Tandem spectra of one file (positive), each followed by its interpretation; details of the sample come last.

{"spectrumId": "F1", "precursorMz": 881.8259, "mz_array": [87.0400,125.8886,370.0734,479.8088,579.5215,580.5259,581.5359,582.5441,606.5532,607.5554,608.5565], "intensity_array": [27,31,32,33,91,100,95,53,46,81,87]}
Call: No confident match or formula.

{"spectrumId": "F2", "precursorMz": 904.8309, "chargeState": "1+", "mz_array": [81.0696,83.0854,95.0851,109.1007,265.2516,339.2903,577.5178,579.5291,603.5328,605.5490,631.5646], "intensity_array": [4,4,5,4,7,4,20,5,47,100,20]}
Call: Lipid: TG 54:2 (C57H106O6, [M+NH4]+).
Fragment ions: 83.0854 C6H11+; 95.0851 C7H11+; 265.2516 C18H33O+; 577.5178 C37H69O4+; 603.5328 C39H71O4+; 605.5490 C39H73O4+; 631.5646 C41H75O4+

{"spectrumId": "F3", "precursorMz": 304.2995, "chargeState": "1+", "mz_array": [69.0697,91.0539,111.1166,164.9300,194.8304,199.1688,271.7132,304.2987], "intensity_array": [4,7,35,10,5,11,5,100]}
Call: The ion is C21H38N+.
Fragment ions: 69.0697 C5H9+; 91.0539 C7H7+; 111.1166 C8H15+; 304.2987 C21H38N+ (precursor)

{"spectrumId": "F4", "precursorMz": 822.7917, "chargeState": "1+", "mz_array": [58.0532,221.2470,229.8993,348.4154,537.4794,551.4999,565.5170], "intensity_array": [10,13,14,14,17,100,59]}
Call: C52H104NO5+; most likely C52H100O5 as [M+NH4]+. No structure assigned.
Fragment ions: 551.4999 C35H67O4+; 565.5170 C36H69O4+

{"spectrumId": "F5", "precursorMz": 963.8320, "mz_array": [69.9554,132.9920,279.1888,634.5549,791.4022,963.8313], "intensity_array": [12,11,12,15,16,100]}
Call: No confident match or formula.

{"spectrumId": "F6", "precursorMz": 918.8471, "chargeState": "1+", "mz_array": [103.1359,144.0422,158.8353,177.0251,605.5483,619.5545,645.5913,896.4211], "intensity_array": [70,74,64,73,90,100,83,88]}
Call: The ion is C58H112NO6+. Class: Glycerolipids.
Fragment ions: 605.5483 C39H73O4+; 619.5545 C39H73NO4+•

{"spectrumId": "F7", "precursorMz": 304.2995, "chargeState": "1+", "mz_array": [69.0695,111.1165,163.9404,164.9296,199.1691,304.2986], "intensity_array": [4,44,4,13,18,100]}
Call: The ion is C21H38N+.
Fragment ions: 69.0695 C5H9+; 111.1165 C8H15+; 304.2986 C21H38N+ (precursor)

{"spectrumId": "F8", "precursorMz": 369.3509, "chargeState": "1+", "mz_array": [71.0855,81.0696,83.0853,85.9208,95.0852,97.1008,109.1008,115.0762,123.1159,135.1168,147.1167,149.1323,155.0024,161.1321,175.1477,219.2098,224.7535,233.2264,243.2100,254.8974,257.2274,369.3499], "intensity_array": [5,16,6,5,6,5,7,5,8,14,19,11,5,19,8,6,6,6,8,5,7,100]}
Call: The ion is C27H45+. Class: Steroids and steroid derivatives.
Fragment ions: 71.0855 C5H11+; 81.0696 C6H9+; 83.0853 C6H11+; 95.0852 C7H11+; 97.1008 C7H13+; 109.1008 C8H13+; 123.1159 C9H15+; 135.1168 C10H15+; 147.1167 C11H15+; 149.1323 C11H17+; 161.1321 C12H17+; 175.1477 C13H19+; 219.2098 C16H27+; 233.2264 C17H29+; 243.2100 C18H27+; 369.3499 C27H45+ (precursor)

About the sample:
Organism: Homo sapiens
Instrument: Thermo Q Exactive Orbitrap
Preparation in this study: Monophasic extraction of cell plates with butanol-methanol 1:1; reversed-phase Acquity CSH C18 (100 x 2.1 mm, 1.7 um) on Q Exactive Orbitrap, positive mode.
Strain: CWR22res
Extract: butanol-methanol 1:1
Genotype: empty vector control
Material: prostate cancer cells
Sample metadata: chromatography: Reversed phase; Acquity CSH C18 (100 x 2.1mm, 1.7um)
Study: THEM6-mediated lipid remodelling sustains stress resistance in cancer (Part 3)
Repository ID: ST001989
